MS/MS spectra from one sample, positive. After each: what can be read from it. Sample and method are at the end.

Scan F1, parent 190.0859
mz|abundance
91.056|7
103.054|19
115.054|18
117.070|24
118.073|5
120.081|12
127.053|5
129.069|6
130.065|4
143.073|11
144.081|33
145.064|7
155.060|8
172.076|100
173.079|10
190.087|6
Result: Level 3: related to the [M+H]+ ion of Dereplicator Identification - Pediculine, CC1C=C(CO)c2ccncc21, with +CO (+27.9949 Da). So [M+H]+ of C11H11NO2. The link is tentative. Eluted at 3.4 min.
Assigned peaks: 190.087: precursor | 172.076: C11H10NO+ (loss of H2O) | 145.064: C10H9O+ (loss of CH3NO) | 144.081: C10H10N+ (loss of CH2O2) | 143.073: C10H9N+• | 130.065: C9H8N+ (loss of C2H4O2) | 120.081: C8H10N+ (loss of C3H2O2) | 117.070: C9H9+ (loss of C2H3NO2) | 115.054: C9H7+ (loss of C2H5NO2) | 103.054: C8H7+ (loss of C3H5NO2)

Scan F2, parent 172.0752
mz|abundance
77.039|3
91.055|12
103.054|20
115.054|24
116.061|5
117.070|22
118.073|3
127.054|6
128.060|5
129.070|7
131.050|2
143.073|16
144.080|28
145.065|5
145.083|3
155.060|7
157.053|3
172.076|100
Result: Composition C11H10NO+; not identified further. Eluted at 4.2 min.
Assigned peaks: 172.076: precursor | 145.065: C10H9O+ (loss of HCN) | 144.080: C10H10N+ (loss of CO) | 143.073: C10H9N+• | 131.050: C9H7O+ (loss of C2H3N) | 129.070: C10H9+ (loss of HNCO) | 127.054: C10H7+ (loss of CH3NO) | 117.070: C9H9+ (loss of C2HNO) | 115.054: C9H7+ (loss of C2H3NO) | 103.054: C8H7+ (loss of C3H3NO) | 91.055: C7H7+ (loss of C4H3NO) | 77.039: C6H5+ (loss of C5H5NO)

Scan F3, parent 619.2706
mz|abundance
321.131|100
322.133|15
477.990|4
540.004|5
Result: Composition C30H44NaO12+; not identified further. Eluted at 4.7 min.
Assigned peaks: 321.131: C15H22NaO6+

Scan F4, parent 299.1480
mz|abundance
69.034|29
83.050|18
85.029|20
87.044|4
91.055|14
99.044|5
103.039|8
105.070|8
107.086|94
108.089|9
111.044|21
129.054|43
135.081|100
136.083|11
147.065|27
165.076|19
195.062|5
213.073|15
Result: C15H23O6+; most likely C15H22O6 as [M+H]+. No structure assigned. Eluted at 4.9 min.
Assigned peaks: 165.076: C6H13O5+ (loss of C9H10O) | 147.065: C6H11O4+ (loss of C9H12O2) | 135.081: C9H11O+ (loss of C6H12O5) | 129.054: C6H9O3+ (loss of C9H14O3) | 111.044: C6H7O2+ (loss of C9H16O4) | 107.086: C8H11+ (loss of C7H12O6) | 105.070: C8H9+ (loss of C7H14O6) | 103.039: C4H7O3+ (loss of C11H16O3) | 99.044: C5H7O2+ | 91.055: C7H7+ | 87.044: C4H7O2+ | 85.029: C4H5O2+ | 83.050: C5H7O+ | 69.034: C4H5O+
Chance of each structure for C15H22O6 [M+H]+: Cc1ccc(C2OCC(O)C(C(O)C(O)CO)O2)cc1C, p=0.14 | Cc1ccc(C2OC(CO)C(O)C(C(O)CO)O2)cc1C, p=0.11 | Cc1ccc(C2OCC(O)C(C(O)C(O)CO)O2)c(C)c1, p=0.05 | something else, p=0.70

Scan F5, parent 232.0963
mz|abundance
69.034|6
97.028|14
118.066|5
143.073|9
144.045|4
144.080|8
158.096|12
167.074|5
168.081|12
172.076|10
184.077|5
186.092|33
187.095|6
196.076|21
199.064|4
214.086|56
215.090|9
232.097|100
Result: C13H14NO3+; most likely C13H13NO3 as [M+H]+. No structure assigned. Eluted at 5.1 min.
Assigned peaks: 232.097: precursor | 214.086: C13H12NO2+ (loss of H2O) | 196.076: C13H10NO+ (loss of 2 H2O) | 186.092: C12H12NO+ (loss of CH2O2) | 184.077: C12H10NO+ (loss of CH4O2) | 172.076: C11H10NO+ (loss of C2H4O2) | 168.081: C12H10N+ (loss of CH2O2 + H2O) | 158.096: C11H12N+ (loss of C2H2O3) | 144.045: C9H6NO+ (loss of C4H8O2) | 143.073: C10H9N+• | 118.066: C8H8N+ (loss of C5H6O3) | 97.028: C5H5O2+ (loss of C8H9NO) | 69.034: C4H5O+ (loss of C9H9NO2)

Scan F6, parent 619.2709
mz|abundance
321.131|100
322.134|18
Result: Composition C30H44NaO12+; not identified further. Eluted at 5.1 min.
Assigned peaks: 321.131: C15H22NaO6+

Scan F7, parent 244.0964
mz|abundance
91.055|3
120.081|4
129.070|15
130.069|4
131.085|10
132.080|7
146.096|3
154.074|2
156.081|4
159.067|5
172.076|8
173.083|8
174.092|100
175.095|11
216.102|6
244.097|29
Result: Composition C14H14NO3+; not identified further. Eluted at 5.7 min.
Assigned peaks: 244.097: precursor | 216.102: C13H14NO2+ (loss of CO) | 174.092: C11H12NO+ (loss of C3H2O2) | 172.076: C11H10NO+ (loss of C3H4O2) | 132.080: C9H10N+ (loss of C5H4O3) | 131.085: C10H11+ (loss of C4H3NO3) | 129.070: C10H9+ (loss of C4H5NO3)

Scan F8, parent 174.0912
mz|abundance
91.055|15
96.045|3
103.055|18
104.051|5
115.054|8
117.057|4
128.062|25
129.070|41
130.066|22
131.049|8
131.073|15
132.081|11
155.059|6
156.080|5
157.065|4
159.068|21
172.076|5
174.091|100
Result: Composition C11H12NO+; not identified further. Eluted at 6.0 min.
Assigned peaks: 174.091: precursor | 159.068: C10H9NO+• | 157.065: C11H9O+ (loss of NH3) | 156.080: C11H10N+ (loss of H2O) | 132.081: C9H10N+ (loss of C2H2O) | 131.073: C9H9N+• | 131.049: C9H7O+ (loss of C2H5N) | 130.066: C9H8N+ (loss of C2H4O) | 129.070: C10H9+ (loss of CH3NO) | 128.062: C10H8+• | 117.057: C8H7N+• | 115.054: C9H7+ (loss of C2H5NO) | 103.055: C8H7+ (loss of C3H5NO) | 96.045: C5H6NO+ (loss of C6H6) | 91.055: C7H7+ (loss of C4H5NO)

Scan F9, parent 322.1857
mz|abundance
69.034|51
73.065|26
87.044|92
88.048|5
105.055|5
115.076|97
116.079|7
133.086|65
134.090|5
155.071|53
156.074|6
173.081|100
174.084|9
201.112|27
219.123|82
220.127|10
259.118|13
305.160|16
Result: Composition C14H28NO7+; not identified further. Class: Carboxylic acids and derivatives. Eluted at 7.1 min.
Assigned peaks: 305.160: C14H25O7+ (loss of NH3) | 259.118: C12H19O6+ (loss of C2H9NO) | 219.123: C10H19O5+ (loss of C4H9NO2) | 201.112: C10H17O4+ (loss of C4H11NO3) | 173.081: C8H13O4+ (loss of C6H15NO3) | 155.071: C8H11O3+ (loss of C6H17NO4) | 133.086: C6H13O3+ (loss of C8H15NO4) | 115.076: C6H11O2+ | 105.055: C4H9O3+ | 87.044: C4H7O2+ | 73.065: C4H9O+ | 69.034: C4H5O+

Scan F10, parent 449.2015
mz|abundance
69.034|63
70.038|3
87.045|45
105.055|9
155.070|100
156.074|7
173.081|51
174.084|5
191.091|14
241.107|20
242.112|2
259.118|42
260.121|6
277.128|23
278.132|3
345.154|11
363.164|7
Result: C20H33O11+; most likely C20H32O11 as [M+H]+. No structure assigned. Eluted at 7.5 min.
Assigned peaks: 363.164: C16H27O9+ (loss of C4H6O2) | 345.154: C16H25O8+ (loss of C4H8O3) | 277.128: C12H21O7+ (loss of C8H12O4) | 259.118: C12H19O6+ (loss of C8H14O5) | 241.107: C12H17O5+ | 191.091: C8H15O5+ | 173.081: C8H13O4+ | 155.070: C8H11O3+ | 105.055: C4H9O3+ | 87.045: C4H7O2+ | 69.034: C4H5O+
Chance of each structure: CC(O)CC(=O)OC(C)CC(=O)OC(C)CC(=O)OC(C)CC(=O)OC(C)CC(=O)O as [M+H]+, p=0.51 | CC(O)CC(=O)OC(C)CC(=O)OCC(OC(=O)CC(C)OC(=O)CC(C)O)C(O)CO as [M+H-H2O]+, p=0.06 | CC(O)CC(=O)OC(C)CC(=O)OCC(O)C(O)COC(=O)CC(C)OC(=O)CC(C)O as [M+H-H2O]+, p=0.05 | CC(O)CC(=O)OC(C)CC(=O)OC(CO)C(CO)OC(=O)CC(C)OC(=O)CC(C)O as [M+H-H2O]+, p=0.05 | CC(O)CC(=O)OCC(OC(=O)CC(C)O)C(COC(=O)CC(C)O)OC(=O)CC(C)O as [M+H-H2O]+, p=0.04 | something else, p=0.29

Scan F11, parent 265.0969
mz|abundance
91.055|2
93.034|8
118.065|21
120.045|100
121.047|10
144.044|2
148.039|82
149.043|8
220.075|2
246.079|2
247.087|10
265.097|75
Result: C16H13N2O2+; most likely C16H12N2O2 as [M+H]+. No structure assigned. Eluted at 7.8 min.
Assigned peaks: 265.097: precursor | 247.087: C16H11N2O+ (loss of H2O) | 148.039: C8H6NO2+ (loss of C8H7N) | 120.045: C7H6NO+ (loss of C9H7NO) | 118.065: C8H8N+ (loss of C8H5NO2) | 93.034: C6H5O+ (loss of C10H8N2O)
Chance of each structure for C16H12N2O2 [M+H]+: O=C1Nc2ccccc2C(=O)N2c3ccccc3CC12, p=0.45 | 2-hydroxy-2-(1H-indol-3-yl)-1H-indol-3-one, O=C1c2ccccc2NC1(O)c1c[nH]c2ccccc12, p=0.04 | something else, p=0.51

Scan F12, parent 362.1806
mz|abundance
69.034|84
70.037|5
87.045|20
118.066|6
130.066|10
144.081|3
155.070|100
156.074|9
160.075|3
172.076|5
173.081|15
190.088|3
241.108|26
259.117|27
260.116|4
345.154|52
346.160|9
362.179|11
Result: C16H28NO8+; most likely C16H24O8 as [M+NH4]+. No structure assigned. Eluted at 8.1 min.
Assigned peaks: 362.179: precursor | 345.154: C16H25O8+ (loss of NH3) | 259.117: C12H19O6+ (loss of C4H9NO2) | 241.108: C12H17O5+ (loss of C4H11NO3) | 173.081: C8H13O4+ (loss of C8H15NO4) | 172.076: C11H10NO+ (loss of C5H18O7) | 155.070: C8H11O3+ | 87.045: C4H7O2+ | 69.034: C4H5O+
Chance of each structure for C16H24O8 [M+NH4]+: CC1CC(=O)OC(C)CC(=O)OC(C)CC(=O)OC(C)CC(=O)O1, p=0.45 | something else, p=0.55

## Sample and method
Species: Burkholderia cenocepacia
Instrument: impact II
Medium: M9 minimal medium
Extract: ethyl acetate
Strain: J2315
Method: positive mode, impact II
Data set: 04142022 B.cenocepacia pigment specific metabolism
